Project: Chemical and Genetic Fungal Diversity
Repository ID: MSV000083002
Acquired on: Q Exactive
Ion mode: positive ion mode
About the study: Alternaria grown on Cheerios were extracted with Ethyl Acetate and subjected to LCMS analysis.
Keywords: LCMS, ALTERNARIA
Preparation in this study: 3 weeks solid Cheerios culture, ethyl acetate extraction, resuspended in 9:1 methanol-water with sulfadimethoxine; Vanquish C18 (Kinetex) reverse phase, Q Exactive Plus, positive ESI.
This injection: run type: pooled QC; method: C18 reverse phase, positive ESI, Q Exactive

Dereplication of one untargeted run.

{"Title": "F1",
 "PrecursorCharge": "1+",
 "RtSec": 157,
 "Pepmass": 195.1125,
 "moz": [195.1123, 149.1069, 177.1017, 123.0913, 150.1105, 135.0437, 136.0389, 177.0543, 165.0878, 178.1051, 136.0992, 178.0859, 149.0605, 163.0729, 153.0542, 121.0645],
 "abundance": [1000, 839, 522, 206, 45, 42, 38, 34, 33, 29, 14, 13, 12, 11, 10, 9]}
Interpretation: Ion formula C10H15N2O2+; adduct and structure open.
Structure candidates for C10H14N2O2 [M+H]+, most likely first: 3-ethyl-4-(1H-imidazol-5-ylmethyl)oxolan-2-one, CCC1C(=O)OCC1Cc1cnc[nH]1 (11%); Laccarin, CC(O)=C1C(O)=NC2C1=NCCC2C (7%); 3-(4,5,6,7-tetrahydro-1H-benzimidazol-2-yl)propanoic acid, O=C(O)CCc1nc2c([nH]1)CCCC2 (4%); other (78%)
Fragment ions: 123.0913: C7H11N2+ (loss of C3H4O2); 135.0437: C8H7O2+ (loss of C2H8N2); 136.0389: C7H6NO2+ (loss of C3H9N); 149.1069: C9H13N2+ (loss of CH2O2); 177.1017: C10H13N2O+ (loss of H2O); 195.1123: C10H15N2O2+ precursor

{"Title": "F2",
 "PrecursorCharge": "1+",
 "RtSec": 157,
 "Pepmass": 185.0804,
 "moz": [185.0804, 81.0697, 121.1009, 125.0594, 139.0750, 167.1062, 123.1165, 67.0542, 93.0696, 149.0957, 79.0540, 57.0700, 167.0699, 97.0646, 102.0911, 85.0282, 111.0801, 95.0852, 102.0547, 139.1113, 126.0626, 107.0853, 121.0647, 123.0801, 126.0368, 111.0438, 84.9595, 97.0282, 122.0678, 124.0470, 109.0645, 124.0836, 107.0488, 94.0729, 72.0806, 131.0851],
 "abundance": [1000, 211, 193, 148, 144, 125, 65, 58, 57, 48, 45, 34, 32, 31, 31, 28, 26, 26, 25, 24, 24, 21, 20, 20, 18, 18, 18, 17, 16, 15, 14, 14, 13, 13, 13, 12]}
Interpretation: C9H13O4+; most likely C9H12O4 as [M+H]+. No structure assigned.
Fragment ions: 57.0700: C4H9+; 67.0542: C5H7+; 79.0540: C6H7+; 81.0697: C6H9+; 85.0282: C4H5O2+; 93.0696: C7H9+ (loss of C2H4O4); 95.0852: C7H11+ (loss of C2H2O4); 97.0282: C5H5O2+ (loss of C4H8O2); 97.0646: C6H9O+ (loss of C3H4O3); 107.0488: C7H7O+ (loss of C2H6O3); 107.0853: C8H11+ (loss of CH2O4); 109.0645: C7H9O+ (loss of C2H4O3); 111.0438: C6H7O2+ (loss of C3H6O2); 111.0801: C7H11O+ (loss of C2H2O3); 121.0647: C8H9O+ (loss of CH2O2 + H2O); 123.0801: C8H11O+ (loss of CH2O3); 125.0594: C7H9O2+ (loss of C2H4O2); 139.0750: C8H11O2+ (loss of CH2O2); 167.0699: C9H11O3+ (loss of H2O); 185.0804: C9H13O4+ precursor

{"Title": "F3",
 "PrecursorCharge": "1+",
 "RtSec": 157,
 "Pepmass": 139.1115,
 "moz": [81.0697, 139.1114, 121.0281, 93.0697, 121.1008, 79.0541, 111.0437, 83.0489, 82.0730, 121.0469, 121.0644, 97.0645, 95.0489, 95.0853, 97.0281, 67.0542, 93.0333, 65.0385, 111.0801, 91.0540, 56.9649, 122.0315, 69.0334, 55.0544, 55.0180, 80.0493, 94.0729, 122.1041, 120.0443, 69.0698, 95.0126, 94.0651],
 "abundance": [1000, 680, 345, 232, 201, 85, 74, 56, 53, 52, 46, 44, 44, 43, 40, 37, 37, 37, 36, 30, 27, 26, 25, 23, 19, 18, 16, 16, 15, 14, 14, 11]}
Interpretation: Ion formula C9H15O+; adduct and structure open.
Fragment ions: 79.0541: C6H7+ (loss of C3H8O); 81.0697: C6H9+ (loss of C3H6O); 83.0489: C5H7O+ (loss of C4H8); 93.0697: C7H9+ (loss of C2H6O); 95.0489: C6H7O+ (loss of C3H8); 95.0853: C7H11+ (loss of C2H4O); 97.0645: C6H9O+ (loss of C3H6); 121.1008: C9H13+ (loss of H2O); 139.1114: C9H15O+ precursor

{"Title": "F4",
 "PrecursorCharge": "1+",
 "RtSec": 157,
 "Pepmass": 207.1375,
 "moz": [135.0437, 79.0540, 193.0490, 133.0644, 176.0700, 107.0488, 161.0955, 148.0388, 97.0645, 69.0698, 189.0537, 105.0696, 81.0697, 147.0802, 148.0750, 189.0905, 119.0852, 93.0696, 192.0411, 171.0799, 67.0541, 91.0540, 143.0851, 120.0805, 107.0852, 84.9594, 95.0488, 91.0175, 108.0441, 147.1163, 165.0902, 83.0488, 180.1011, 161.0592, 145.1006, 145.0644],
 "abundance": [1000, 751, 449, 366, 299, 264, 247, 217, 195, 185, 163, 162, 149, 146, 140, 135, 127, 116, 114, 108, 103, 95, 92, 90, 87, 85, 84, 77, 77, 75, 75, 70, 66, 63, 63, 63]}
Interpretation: Ion formula C13H19O2+; adduct and structure open. May be an in-source fragment.
Fragment ions: 67.0541: C5H7+; 69.0698: C5H9+; 79.0540: C6H7+; 81.0697: C6H9+; 83.0488: C5H7O+; 91.0540: C7H7+; 93.0696: C7H9+; 95.0488: C6H7O+; 97.0645: C6H9O+; 105.0696: C8H9+; 107.0488: C7H7O+; 107.0852: C8H11+; 119.0852: C9H11+ (loss of C4H8O2); 133.0644: C9H9O+ (loss of C4H10O); 135.0437: C8H7O2+ (loss of C5H12); 143.0851: C11H11+ (loss of C2H8O2); 145.0644: C10H9O+ (loss of C3H10O); 145.1006: C11H13+ (loss of C2H6O2); 147.0802: C10H11O+ (loss of C3H8O); 147.1163: C11H15+ (loss of C2H4O2); 161.0955: C11H13O+ (loss of C2H6O); 165.0902: C10H13O2+ (loss of C3H6)

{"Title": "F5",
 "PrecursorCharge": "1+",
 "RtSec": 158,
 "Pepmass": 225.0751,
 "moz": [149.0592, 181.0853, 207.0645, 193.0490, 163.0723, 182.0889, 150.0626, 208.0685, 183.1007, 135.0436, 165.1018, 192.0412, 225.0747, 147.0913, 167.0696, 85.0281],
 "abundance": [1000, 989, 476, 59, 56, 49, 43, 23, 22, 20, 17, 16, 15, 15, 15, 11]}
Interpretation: C11H13O5+; most likely C11H12O5 as [M+H]+. No structure assigned.
Fragment ions: 149.0592: C9H9O2+ (loss of C2H4O3); 181.0853: C10H13O3+ (loss of CO2); 193.0490: C10H9O4+ (loss of CH4O); 207.0645: C11H11O4+ (loss of H2O); 225.0747: C11H13O5+ precursor

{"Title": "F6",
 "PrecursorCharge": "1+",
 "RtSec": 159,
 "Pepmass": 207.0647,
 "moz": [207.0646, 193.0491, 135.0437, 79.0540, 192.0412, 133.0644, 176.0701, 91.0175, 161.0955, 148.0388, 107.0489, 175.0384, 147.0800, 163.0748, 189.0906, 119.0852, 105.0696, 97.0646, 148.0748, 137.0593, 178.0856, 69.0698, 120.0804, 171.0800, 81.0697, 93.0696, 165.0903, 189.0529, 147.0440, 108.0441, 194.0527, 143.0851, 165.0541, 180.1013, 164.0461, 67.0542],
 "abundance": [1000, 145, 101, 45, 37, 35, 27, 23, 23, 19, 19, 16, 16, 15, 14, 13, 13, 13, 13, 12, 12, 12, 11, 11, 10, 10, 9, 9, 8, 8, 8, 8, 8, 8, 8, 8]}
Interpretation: Ion formula C11H11O4+; adduct and structure open.
Fragment ions: 67.0542: C5H7+; 79.0540: C6H7+; 93.0696: C7H9+; 105.0696: C8H9+; 107.0489: C7H7O+; 119.0852: C9H11+ (loss of C2O4); 133.0644: C9H9O+ (loss of C2H2O3); 135.0437: C8H7O2+ (loss of C3H4O2); 137.0593: C8H9O2+ (loss of C3H2O2); 147.0440: C9H7O2+ (loss of C2H4O2); 163.0748: C10H11O2+ (loss of CO2); 165.0541: C9H9O3+ (loss of C2H2O); 175.0384: C10H7O3+ (loss of CH4O); 192.0412: C10H8O4+•; 193.0491: C10H9O4+ (loss of CH2); 207.0646: C11H11O4+ precursor

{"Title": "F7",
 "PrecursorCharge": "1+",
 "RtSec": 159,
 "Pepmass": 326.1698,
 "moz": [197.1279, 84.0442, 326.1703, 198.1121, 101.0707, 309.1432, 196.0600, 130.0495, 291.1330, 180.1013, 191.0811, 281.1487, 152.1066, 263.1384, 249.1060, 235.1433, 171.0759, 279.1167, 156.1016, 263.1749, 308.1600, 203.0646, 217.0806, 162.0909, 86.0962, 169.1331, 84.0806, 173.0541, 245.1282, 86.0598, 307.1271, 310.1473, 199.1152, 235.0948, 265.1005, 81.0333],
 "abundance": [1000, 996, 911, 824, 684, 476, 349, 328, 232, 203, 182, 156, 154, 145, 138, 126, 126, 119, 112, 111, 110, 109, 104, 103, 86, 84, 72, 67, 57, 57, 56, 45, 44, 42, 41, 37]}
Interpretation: Ion formula C15H24N3O5+; adduct and structure open.
Fragment ions: 84.0442: C4H6NO+; 84.0806: C5H10N+; 86.0598: C4H8NO+; 86.0962: C5H12N+; 101.0707: C4H9N2O+; 130.0495: C5H8NO3+; 152.1066: C9H14NO+; 156.1016: C8H14NO2+; 162.0909: C10H12NO+; 169.1331: C9H17N2O+; 171.0759: C7H11N2O3+; 180.1013: C10H14NO2+; 191.0811: C10H11N2O2+; 196.0600: C9H10NO4+; 197.1279: C10H17N2O2+; 198.1121: C10H16NO3+; 217.0806: C8H13N2O5+; 235.1433: C13H19N2O2+ (loss of C2H5NO3); 245.1282: C14H17N2O2+ (loss of CH7NO3); 263.1384: C14H19N2O3+ (loss of CH5NO2); 281.1487: C14H21N2O4+ (loss of CH3NO); 291.1330: C15H19N2O4+ (loss of H2O + NH3); 308.1600: C15H22N3O4+ (loss of H2O); 309.1432: C15H21N2O5+ (loss of NH3); 326.1703: C15H24N3O5+ precursor

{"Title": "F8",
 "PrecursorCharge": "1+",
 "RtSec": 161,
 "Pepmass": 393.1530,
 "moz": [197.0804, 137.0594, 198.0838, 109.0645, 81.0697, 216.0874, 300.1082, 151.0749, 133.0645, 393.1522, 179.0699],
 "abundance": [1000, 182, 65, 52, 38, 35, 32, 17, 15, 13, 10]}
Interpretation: Ion formula C20H25O8+; adduct and structure open.
Fragment ions: 109.0645: C7H9O+; 137.0594: C8H9O2+; 197.0804: C10H13O4+; 393.1522: C20H25O8+ precursor
